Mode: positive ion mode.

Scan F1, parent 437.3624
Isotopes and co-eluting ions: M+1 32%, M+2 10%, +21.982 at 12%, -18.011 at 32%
123.044/100 [C7H7O2+],
55.055/33 [C4H7+],
67.055/24 [C5H7+],
69.071/22 [C5H9+],
137.060/15 [C8H9O2+],
81.071/11 [C6H9+],
95.050/10 [C6H7O+],
83.086/10 [C6H11+],
163.076/9 [C10H11O2+],
149.060/9 [C9H9O2+],
57.071/7 [C4H9+],
97.102/7 [C7H13+],
79.055/7 [C6H7+],
95.086/6 [C7H11+],
65.039/4 [C5H5+],
111.045/4,
91.055/4,
68.998/3
Interpretation: Likely formula C27H48O4 ([M+H]+, ion C27H49O4+). Class: Fatty Acyls. (p = 0.99). Eluted at 10.0 min. CE 60.
Ranked candidates for C27H48O4 [M+H]+: CCCCCCC(O)C(O)CCCCCCCCCCCCCc1cc(O)cc(O)c1 (in silico) (0.05); CCCCCCCCC(O)C(O)CCCCCCCCCCCc1cc(O)cc(O)c1 (in silico) (0.05); OCCCCCCCCCCCCCCCCCCCC(O)Cc1cc(O)cc(O)c1 (in silico) (0.03); none of these (0.87)

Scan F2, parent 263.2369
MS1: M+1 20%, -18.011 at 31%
67.055/100 [C5H7+ (C13H24O lost)],
81.071/81 [C6H9+ (C12H22O lost)],
95.086/52 [C7H11+ (C11H20O lost)],
79.055/35 [C6H7+ (C12H24O lost)],
55.055/26 [C4H7+],
91.055/23 [C7H7+ (C11H24O lost)],
93.070/22 [C7H9+ (C11H22O lost)],
109.102/20 [C8H13+ (C10H18O lost)],
69.071/14 [C5H9+ (C13H22O lost)],
263.237/13 [C18H31O+ (precursor)],
105.070/12 [C8H9+ (C10H22O lost)],
57.071/10 [C4H9+],
245.227/10 [C18H29+ (H2O lost)],
119.086/9 [C9H11+ (C9H20O lost)],
83.086/8 [C6H11+ (C12H20O lost)],
133.102/8 [C10H13+ (C8H18O lost)],
123.117/8 [C9H15+ (C9H16O lost)],
95.050/8 [C6H7O+ (C12H24 lost)]
Interpretation: The ion is C18H31O+. Class: Fatty Acyls. Possibly formed in the source. (p = 1.00). Eluted at 10.1 min. CE 60.

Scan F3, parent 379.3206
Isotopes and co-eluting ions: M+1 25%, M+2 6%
123.044/100 [C7H7O2+],
67.055/11 [C5H7+],
55.055/10 [C4H7+],
95.050/8 [C6H7O+],
57.071/7 [C4H9+],
69.071/5 [C5H9+],
81.071/3,
65.039/3,
347.257/3,
68.998/3,
137.060/3,
55.019/2,
83.086/2
Interpretation: Likely formula C24H42O3 ([M+H]+, ion C24H43O3+). Class: Fatty Acyls. (p = 0.99). Eluted at 10.1 min. CE 60.
Ranked candidates for C24H42O3 [M+H]+: CCCCCCCCCCCCCCCCC(O)Cc1cc(O)cc(O)c1 (in silico) (0.11); none of these (0.89)

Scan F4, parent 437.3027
123.044/100 [C7H7O2+],
55.055/41 [C4H7+],
67.055/34 [C5H7+],
437.301/27 [C27H42NaO3+ (precursor)],
69.071/22 [C5H9+],
419.350/21,
81.071/17 [C6H9+],
95.086/13 [C7H11+],
83.086/12 [C6H11+],
57.071/10 [C4H9+],
137.059/10,
95.050/9 [C6H7O+],
163.075/9 [C10H11O2+],
97.102/8 [C7H13+],
79.055/8 [C6H7+],
111.045/7 [C6H7O2+],
65.039/7 [C5H5+],
149.059/7
Interpretation: The ion is C27H42NaO3+. This ion alone may not settle the call. (p = 0.97). Eluted at 10.1 min. CE 60.

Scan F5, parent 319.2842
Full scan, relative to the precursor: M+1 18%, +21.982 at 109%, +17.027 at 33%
57.071/100 [C4H9+],
89.060/100,
71.086/40 [C5H11+],
85.102/23 [C6H13+],
55.055/13,
79.055/11,
93.070/9,
133.086/9,
69.071/7 [C5H9+],
73.029/5,
81.071/5,
67.055/4,
91.055/4,
95.086/4,
107.086/3,
151.097/3 [C6H15O4+ (C12H24 lost)],
119.085/3,
105.071/2
Interpretation: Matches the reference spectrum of Triethylene Glycol Monododecyl Ether. Formula C18H38O4, ion [M+H]+, structure CCCCCCCCCCCCOCCOCCOCCO. Chain, branch and double-bond positions are not determined. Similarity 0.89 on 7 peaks. Eluted at 10.1 min. CE 60.

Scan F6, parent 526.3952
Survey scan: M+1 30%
73.029/100 [C3H5O2+],
89.060/36 [C4H9O2+],
57.071/33 [C4H9+],
133.086/14 [C6H13O3+],
71.086/14 [C5H11+],
85.102/9 [C6H13+],
87.045/3,
55.055/3,
67.055/3,
81.070/2,
177.112/2,
500.909/2
Interpretation: Likely formula C26H52O9 ([M+NH4]+, ion C26H56NO9+). Class: Carboxylic acids and derivatives. (p = 0.93). Eluted at 10.2 min. CE 60.
Ranked candidates for C26H52O9 [M+NH4]+: CCCCCCCCCCCOCCOCCOCCOCCOCCOCCOCCOC=O (in silico) (0.09); CCCCCCCCCCCC(=O)OCCOCCOCCOCCOCCOCCOCCO (0.06); none of these (0.85)

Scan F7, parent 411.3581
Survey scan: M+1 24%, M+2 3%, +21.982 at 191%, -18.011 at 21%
76.076/100 [C3H10NO+],
58.066/29 [C3H8N+],
86.061/22 [C4H8NO+],
59.050/15 [C3H7O+],
129.102/11 [C6H13N2O+],
55.055/9 [C4H7+],
67.055/9 [C5H7+],
393.348/7,
69.071/6 [C5H9+],
81.071/6 [C6H9+],
79.055/6 [C6H7+],
93.070/5 [C7H9+],
91.055/4 [C7H7+],
95.086/4 [C7H11+],
109.065/4,
105.071/3,
97.066/3,
119.086/3
Interpretation: Likely formula C24H46N2O3 ([M+H]+, ion C24H47N2O3+). Class: Carboxylic acids and derivatives. (p = 0.78). Eluted at 10.2 min. CE 60.

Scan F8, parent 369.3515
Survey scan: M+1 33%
81.071/100 [C6H9+],
67.055/78 [C5H7+],
105.070/72 [C8H9+],
95.086/70 [C7H11+],
55.055/59 [C4H7+],
91.055/54 [C7H7+],
79.055/51 [C6H7+],
60.082/49,
93.070/48 [C7H9+],
147.117/43 [C11H15+],
119.086/40 [C9H11+],
109.102/40 [C8H13+],
69.071/38 [C5H9+],
107.086/33 [C8H11+],
57.071/28 [C4H9+],
161.132/28 [C12H17+],
135.117/23 [C10H15+],
133.101/22 [C10H13+]
Interpretation: The ion is C27H45+. Class: Steroids and steroid derivatives. (p = 1.00). Eluted at 10.3 min. CE 60.
Ranked candidates: Cholestan-3-One, CC(C)CCCC(C)C1CCC2C3CCC4CC(=O)CCC4(C)C3CCC12C as [M+H-H2O]+ (0.18); 5-beta-cholestan-3-beta,6-beta-diol, CC(C)CCCC(C)C1CCC2C3CC(O)C4CC(O)CCC4(C)C3CCC12C as [M+H-2H2O]+ (0.07); 5beta-cholestane-3alpha,7alpha-diol, CC(C)CCCC(C)C1CCC2C3C(O)CC4CC(O)CCC4(C)C3CCC12C as [M+H-2H2O]+ (0.06); 5alpha-Hydroxycholesterol, CC(C)CCCC(C)C1CCC2C3CCC4(O)CC(O)CCC4(C)C3CCC12C as [M+H-2H2O]+ (0.06); CC(C)CCCC(C)C1CCC2C3CCC4CC(O)CC(O)C4(C)C3CCC12C as [M+H-2H2O]+ (0.05); none of these (0.58)

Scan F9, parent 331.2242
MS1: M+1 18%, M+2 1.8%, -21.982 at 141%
331.224/100 [C19H32NaO3+ (precursor)],
57.034/22 [C3H5O+],
91.055/20 [C7H7+],
57.071/18 [C4H9+],
146.097/18,
67.055/9 [C5H7+],
118.066/8,
59.050/8 [C3H7O+],
79.055/7 [C6H7+],
105.070/7 [C8H9+],
69.071/6 [C5H9+],
95.086/6 [C7H11+],
81.071/6 [C6H9+],
75.045/5 [C3H7O2+],
140.097/5,
132.081/5,
55.055/5 [C4H7+],
322.860/4
Interpretation: Likely formula C19H32O3 ([M+Na]+, ion C19H32NaO3+). This ion alone may not settle the call. (p = 0.92). Eluted at 10.3 min. CE 60.

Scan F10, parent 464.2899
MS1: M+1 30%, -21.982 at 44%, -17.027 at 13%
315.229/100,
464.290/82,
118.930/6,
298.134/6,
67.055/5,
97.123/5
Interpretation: Unassigned. Eluted at 10.4 min. CE 60.

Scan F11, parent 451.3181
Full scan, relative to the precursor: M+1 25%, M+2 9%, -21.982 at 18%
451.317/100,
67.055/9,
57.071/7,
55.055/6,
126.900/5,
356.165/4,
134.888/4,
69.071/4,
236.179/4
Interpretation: No confident match or formula. Eluted at 10.4 min. CE 60.

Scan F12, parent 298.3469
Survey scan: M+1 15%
298.347/100 [C20H44N+ (precursor)],
57.071/36 [C4H9+],
186.222/19 [C12H28N+ (C8H16 lost)],
71.086/14 [C5H11+],
67.055/6,
55.055/5 [C4H7+],
102.128/5 [C6H16N+ (C14H28 lost)],
69.071/5 [C5H9+],
60.045/2,
95.086/2,
81.070/2,
156.879/2,
79.055/2,
114.962/1,
85.102/1 [C6H13+],
74.061/1,
257.266/1,
95.050/1
Interpretation: The ion is C20H44N+. Class: Organonitrogen compounds. (p = 1.00). Eluted at 10.5 min. CE 60.

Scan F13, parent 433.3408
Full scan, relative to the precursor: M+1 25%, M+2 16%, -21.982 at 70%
433.340/100 [C24H46N2NaO3+ (precursor)],
91.055/3 [C7H7+],
393.298/3,
81.071/3 [C6H9+],
59.050/3 [C3H7O+],
95.086/3 [C7H11+],
105.070/2 [C8H9+],
93.070/1 [C7H9+],
415.328/1,
79.055/1 [C6H7+],
55.055/1 [C4H7+],
146.096/1 [C10H12N+],
95.050/1 [C6H7O+],
69.071/1 [C5H9+],
67.055/1 [C5H7+],
350.265/1,
107.086/1 [C8H11+],
109.101/1 [C8H13+]
Interpretation: The ion is C24H46N2NaO3+. This ion alone may not settle the call. (p = 0.95). Eluted at 10.6 min. CE 60.

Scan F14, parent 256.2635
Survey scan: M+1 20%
256.264/100 [C16H34NO+ (precursor)],
60.082/90 [C3H10N+ (C13H24O lost)],
57.071/60 [C4H9+ (C12H25NO lost)],
88.076/20 [C4H10NO+ (C12H24 lost)],
71.086/12 [C5H11+ (C11H23NO lost)],
102.092/12 [C5H12NO+ (C11H22 lost)],
58.066/10 [C3H8N+ (C13H26O lost)],
74.061/9 [C3H8NO+ (C13H26 lost)],
55.055/9 [C4H7+],
91.055/6,
69.071/5 [C5H9+ (C11H25NO lost)],
60.045/5 [C2H6NO+ (C14H28 lost)],
85.102/4 [C6H13+ (C10H21NO lost)],
116.107/2,
71.050/2,
67.055/2,
95.086/2
Interpretation: The ion is C16H34NO+. (p = 1.00). Eluted at 10.6 min. CE 60.

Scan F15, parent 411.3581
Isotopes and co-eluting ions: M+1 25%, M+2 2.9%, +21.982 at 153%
102.092/100 [C5H12NO+],
84.081/36 [C5H10N+],
56.050/10 [C3H6N+],
67.055/8 [C5H7+],
57.071/4 [C4H9+],
393.347/3,
85.065/3,
55.055/2,
112.076/2
Interpretation: The ion is C24H47N2O3+. (p = 0.98). Eluted at 10.7 min. CE 60.

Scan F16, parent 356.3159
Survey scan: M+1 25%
86.097/100 [C5H12N+],
132.102/26 [C6H14NO2+],
69.071/13 [C5H9+],
57.071/11 [C4H9+],
81.070/7 [C6H9+],
67.055/7 [C5H7+],
55.055/6 [C4H7+],
95.086/5 [C7H11+],
71.086/5 [C5H11+]
Interpretation: Likely formula C21H41NO3 ([M+H]+, ion C21H42NO3+). Class: Carboxylic acids and derivatives. (p = 0.98). Eluted at 10.7 min. CE 60.
Ranked candidates for C21H41NO3 [M+H]+: 4-methyl-2-(pentadecanoylamino)pentanoic acid, CCCCCCCCCCCCCCC(=O)NC(CC(C)C)C(=O)O (in silico) (0.09); 3-methyl-2-(pentadecanoylamino)pentanoic acid, CCCCCCCCCCCCCCC(=O)NC(C(=O)O)C(C)CC (0.05); none of these (0.86)

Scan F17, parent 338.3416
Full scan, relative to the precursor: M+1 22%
55.055/100 [C4H7+],
69.071/80 [C5H9+],
57.071/70 [C4H9+],
83.086/49 [C6H11+],
67.055/39 [C5H7+],
81.070/33 [C6H9+],
95.086/31 [C7H11+],
79.055/29 [C6H7+],
71.086/25 [C5H11+],
93.070/24 [C7H9+],
97.102/23 [C7H13+],
86.097/19 [C5H12N+],
135.117/18 [C10H15+],
107.086/16 [C8H11+],
121.101/15 [C9H13+],
85.102/12 [C6H13+],
114.092/12 [C6H12NO+],
338.341/10 [C22H44NO+ (precursor)]
Interpretation: Likely formula C22H43NO ([M+H]+, ion C22H44NO+). Class: Fatty Acyls. (p = 0.96). Eluted at 10.7 min. CE 60.

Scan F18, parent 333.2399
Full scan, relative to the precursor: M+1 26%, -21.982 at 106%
333.240/100 [C19H34NaO3+ (precursor)],
91.055/40 [C7H7+],
73.029/28 [C3H5O2+],
57.071/11 [C4H9+],
67.055/10 [C5H7+],
79.055/9 [C6H7+],
58.066/8,
92.058/8,
169.178/7,
280.953/6,
55.055/6 [C4H7+],
89.060/6,
71.086/5 [C5H11+],
57.970/5
Interpretation: The ion is C19H34NaO3+. This ion alone may not settle the call. (p = 0.98). Eluted at 10.8 min. CE 60.

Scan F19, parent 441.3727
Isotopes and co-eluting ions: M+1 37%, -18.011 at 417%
95.086/100 [C7H11+],
105.070/98 [C8H9+],
81.071/91 [C6H9+],
91.055/78 [C7H7+],
119.086/71 [C9H11+],
107.086/66 [C8H11+],
93.070/66 [C7H9+],
67.055/64 [C5H7+],
109.102/54 [C8H13+],
55.055/49 [C4H7+],
79.055/48 [C6H7+],
69.071/42 [C5H9+],
121.102/41 [C9H13+],
133.101/35 [C10H13+],
145.101/25 [C11H13+],
175.148/24,
131.086/22 [C10H11+],
135.117/21 [C10H15+]
Interpretation: Likely formula C30H48O2 ([M+H]+, ion C30H49O2+). (p = 0.81). Eluted at 10.8 min. CE 60.
Ranked candidates for C30H48O2 [M+H]+: Soyaspongenol C, CC1(C)C=CC2(C)CCC3(C)C(=CCC4C5(C)CCC(O)C(C)(CO)C5CCC43C)C2C1 (0.08); betulone, C=C(C)C1CCC2(CO)CCC3(C)C(CCC4C5(C)CCC(=O)C(C)(C)C5CCC43C)C12 (0.08); allobetulone, CC1(C)CCC23CCC4(C)C(CCC5C6(C)CCC(=O)C(C)(C)C6CCC54C)C2C1OC3 (0.06); none of these (0.78)

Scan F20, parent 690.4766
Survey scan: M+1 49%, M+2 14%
103.040/100 [C4H7O3+],
57.071/62 [C4H9+],
87.045/45 [C4H7O2+],
91.055/34 [C7H7+],
71.086/32 [C5H11+],
85.102/17 [C6H13+],
89.060/15 [C4H9O2+],
59.050/15 [C3H7O+],
67.055/14 [C5H7+],
121.065/8 [C8H9O+],
131.071/8 [C6H11O3+],
55.055/8 [C4H7+],
95.049/7 [C6H7O+],
333.277/7,
105.070/5 [C8H9+],
119.086/5 [C9H11+],
289.253/5 [C20H33O+],
146.095/5
Interpretation: Likely formula C36H64O11 ([M+NH4]+, ion C36H68NO11+). Class: Phenol ethers. (p = 0.91). Eluted at 10.8 min. CE 60.
Ranked candidates for C36H64O11 [M+NH4]+: CCCCCCCCCCCCc1ccc(OCCOCCOCCOCCOCCOCCOCCOCCOCC(=O)O)cc1 (in silico) (0.22); none of these (0.78)

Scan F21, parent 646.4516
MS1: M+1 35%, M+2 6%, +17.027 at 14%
103.039/100 [C4H7O3+],
57.071/56 [C4H9+],
87.045/43 [C4H7O2+],
91.055/33 [C7H7+],
89.060/22,
71.086/18 [C5H11+],
59.050/17 [C3H7O+],
121.065/16 [C8H9O+],
85.102/15 [C6H13+],
95.050/11 [C6H7O+],
131.070/10 [C6H11O3+],
289.252/10,
105.070/9 [C8H9+],
55.055/6 [C4H7+],
133.086/6,
93.070/6 [C7H9+],
147.065/5,
165.091/4
Interpretation: Likely formula C34H60O10 ([M+NH4]+, ion C34H64NO10+). (p = 0.93). Eluted at 10.9 min. CE 60.
Ranked candidates for C34H60O10 [M+NH4]+: CCCCCCCCCCCCc1ccc(OCCOCCOCCOCCOCCOCCOCCOCC(=O)O)cc1 (in silico) (0.20); none of these (0.80)

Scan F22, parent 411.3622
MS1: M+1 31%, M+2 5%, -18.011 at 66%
95.086/100 [C7H11+],
105.070/80 [C8H9+],
81.071/77 [C6H9+],
67.055/75 [C5H7+],
119.086/63 [C9H11+],
91.055/62 [C7H7+],
109.102/60 [C8H13+],
93.070/59 [C7H9+],
107.086/57 [C8H11+],
79.055/56 [C6H7+],
55.055/54 [C4H7+],
69.071/46 [C5H9+],
133.101/42 [C10H13+],
121.101/37 [C9H13+],
147.117/28 [C11H15+],
175.148/22 [C13H19+],
135.117/20 [C10H15+],
145.101/20 [C11H13+]
Interpretation: The ion is C29H47O+. (p = 1.00). Eluted at 10.9 min. CE 60.

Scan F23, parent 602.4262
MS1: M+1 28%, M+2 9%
103.039/100 [C4H7O3+],
57.071/69 [C4H9+],
87.045/67 [C4H7O2+],
91.055/53 [C7H7+],
71.086/32 [C5H11+],
121.065/26 [C8H9O+],
59.050/18 [C3H7O+],
131.071/18 [C6H11O3+],
89.060/18,
93.070/17 [C7H9+],
85.102/16 [C6H13+],
105.070/14 [C8H9+],
55.055/14 [C4H7+],
95.050/12 [C6H7O+],
289.253/11,
135.080/10 [C9H11O+],
79.055/9 [C6H7+],
133.086/8
Interpretation: Likely formula C32H56O9 ([M+NH4]+, ion C32H60NO9+). Class: Phenol ethers. (p = 0.95). Eluted at 11.0 min. CE 60.
Ranked candidates for C32H56O9 [M+NH4]+: CCCCCCCCCCCCc1ccc(OCCOCCOCCOCCOCCOCCOCC(=O)O)cc1 (in silico) (0.19); CCCCCCCCCCc1ccc(OCCOCCOCCOCCOCCOCCOCCC(=O)OC)cc1 (in silico) (0.03); none of these (0.78)

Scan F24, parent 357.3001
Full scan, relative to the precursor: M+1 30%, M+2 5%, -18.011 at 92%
55.055/100 [C4H7+],
67.055/72 [C5H7+],
81.071/63 [C6H9+],
69.071/60 [C5H9+],
79.055/58 [C6H7+],
95.086/56 [C7H11+],
121.101/41 [C9H13+],
93.071/40 [C7H9+],
83.086/33 [C6H11+],
57.071/31 [C4H9+],
135.117/30 [C10H15+],
107.086/30 [C8H11+],
109.102/22 [C8H13+],
247.242/21 [C18H31+ (C3H10O4 lost)],
91.055/14 [C7H7+],
97.065/14 [C6H9O+],
97.102/13 [C7H13+],
71.086/12 [C5H11+]
Interpretation: Lipid MG 18:1 (C21H40O4, [M+H]+); chains and positions are not fixed. (p = 0.95). Eluted at 11.0 min. CE 60.

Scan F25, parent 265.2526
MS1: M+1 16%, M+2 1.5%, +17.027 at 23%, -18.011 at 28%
55.055/100 [C4H7+],
69.071/68 [C5H9+ (C13H24O lost)],
67.055/62 [C5H7+ (C13H26O lost)],
81.071/62 [C6H9+ (C12H24O lost)],
95.086/42 [C7H11+ (C11H22O lost)],
93.070/38 [C7H9+ (C11H24O lost)],
79.055/35 [C6H7+ (C12H26O lost)],
83.086/34 [C6H11+ (C12H22O lost)],
57.071/23 [C4H9+],
121.101/23 [C9H13+ (C9H20O lost)],
97.102/22 [C7H13+ (C11H20O lost)],
107.086/21 [C8H11+ (C10H22O lost)],
265.252/20 [C18H33O+ (precursor)],
109.101/18 [C8H13+ (C10H20O lost)],
135.117/18 [C10H15+ (C8H18O lost)],
247.242/13 [C18H31+ (H2O lost)],
91.055/11 [C7H7+ (C11H26O lost)],
149.132/11 [C11H17+ (C7H16O lost)]
Interpretation: Likely formula C18H34O2 ([M+H-H2O]+, ion C18H33O+). Class: Fatty Acyls. (p = 0.92). Eluted at 11.1 min. CE 60.

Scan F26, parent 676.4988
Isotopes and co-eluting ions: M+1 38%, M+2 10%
57.071/100 [C4H9+],
89.060/95,
91.055/48 [C7H7+],
133.086/46,
71.086/38 [C5H11+],
121.065/32 [C8H9O+],
289.253/23,
333.279/19,
105.070/18 [C8H9+],
85.102/17 [C6H13+],
87.045/16 [C4H7O2+],
95.050/15 [C6H7O+],
93.070/14 [C7H9+],
147.081/7 [C10H11O+],
117.070/7 [C9H9+],
107.049/6 [C7H7O+],
55.055/6 [C4H7+],
131.086/6 [C10H11+]
Interpretation: Likely formula C36H66O10 ([M+NH4]+, ion C36H70NO10+). Class: Phenol ethers. (p = 0.93). Eluted at 11.1 min. CE 60.
Ranked candidates for C36H66O10 [M+NH4]+: CCCCCCCCCCCCc1ccc(OCCOCCOCCOCCOCCOCCOCCOCCOCCO)cc1 (0.47); CCCCCCCCCCc1ccc(OCCCCOCCOCCOCCOCCOCCOCCOCCOCCO)cc1 (in silico) (0.03); none of these (0.50)

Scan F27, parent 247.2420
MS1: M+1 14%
79.055/100 [C6H7+ (C12H24 lost)],
93.070/92 [C7H9+ (C11H22 lost)],
67.055/72 [C5H7+ (C13H24 lost)],
81.071/65 [C6H9+ (C12H22 lost)],
121.102/48 [C9H13+ (C9H18 lost)],
55.055/44 [C4H7+ (C14H24 lost)],
107.086/44 [C8H11+ (C10H20 lost)],
95.086/39 [C7H11+ (C11H20 lost)],
247.242/37 [C18H31+ (precursor)],
135.117/35 [C10H15+ (C8H16 lost)],
91.055/35 [C7H7+ (C11H24 lost)],
69.071/27 [C5H9+ (C13H22 lost)],
149.133/21 [C11H17+ (C7H14 lost)],
109.102/16 [C8H13+ (C10H18 lost)],
95.050/16,
124.087/15,
163.148/14 [C12H19+ (C6H12 lost)],
105.070/10 [C8H9+ (C10H22 lost)]
Interpretation: The ion is C18H31+. (p = 0.99). Eluted at 11.2 min. CE 60.
Ranked candidates: octadeca-3,6,9,12-tetraene, CCC=CCC=CCC=CCC=CCCCCC as [M+H]+ (0.19); octadeca-7,9,12-trien-6-ol, CCCCCC=CCC=CC=CC(O)CCCCC as [M+H-H2O]+ (0.07); none of these (0.74)

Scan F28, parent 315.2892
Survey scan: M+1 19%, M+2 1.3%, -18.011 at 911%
55.055/100 [C4H7+],
69.071/72 [C5H9+],
57.071/49 [C4H9+],
67.055/43 [C5H7+],
83.086/34 [C6H11+],
93.070/34 [C7H9+],
81.071/33 [C6H9+],
79.055/30 [C6H7+],
95.086/28 [C7H11+],
71.086/22 [C5H11+],
97.102/19 [C7H13+],
121.101/18 [C9H13+ (C10H26O3 lost)],
107.086/15 [C8H11+],
97.065/14 [C6H9O+],
135.117/13 [C10H15+ (C9H24O3 lost)],
109.101/12 [C8H13+],
85.102/11 [C6H13+],
91.055/11 [C7H7+]
Interpretation: Likely formula C19H38O3 ([M+H]+, ion C19H39O3+). Class: Fatty Acyls. (p = 0.99). Eluted at 11.2 min. CE 60.
Ranked candidates for C19H38O3 [M+H]+: methyl (9R)-9-hydroxyoctadecanoate, CCCCCCCCCC(O)CCCCCCCC(=O)OC (0.05); methyl 11-hydroxyoctadecanoate, CCCCCCCC(O)CCCCCCCCCC(=O)OC (0.04); methyl 10-hydroxyoctadecanoate, CCCCCCCCC(O)CCCCCCCCC(=O)OC (0.04); methyl 8-hydroxyoctadecanoate, CCCCCCCCCCC(O)CCCCCCC(=O)OC (0.04); none of these (0.83)

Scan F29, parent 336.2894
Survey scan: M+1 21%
72.045/100 [C3H6NO+],
238.217/28,
81.071/26 [C6H9+],
55.055/26 [C4H7+],
67.055/24 [C5H7+],
71.086/19 [C5H11+],
93.070/18 [C7H9+],
95.086/18 [C7H11+],
291.231/17,
109.065/15 [C7H9O+],
336.290/15 [C21H38NO2+ (precursor)],
69.071/15 [C5H9+],
79.055/15 [C6H7+],
165.127/11,
95.050/11 [C6H7O+],
91.055/11 [C7H7+],
105.070/9 [C8H9+],
57.071/9 [C4H9+]
Interpretation: The ion is C21H38NO2+. (p = 0.96). Eluted at 11.2 min. CE 60.

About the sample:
Source: Rattus norvegicus
Instrument: Thermo Q Exactive Orbitrap
Dose: 0.07875 g/kg body weight
Treatment: Rhododendron molle extract
Material: feces
Time: 2 weeks
Health: CCl4-induced liver fibrosis
This injection: sample source: RM
Dataset: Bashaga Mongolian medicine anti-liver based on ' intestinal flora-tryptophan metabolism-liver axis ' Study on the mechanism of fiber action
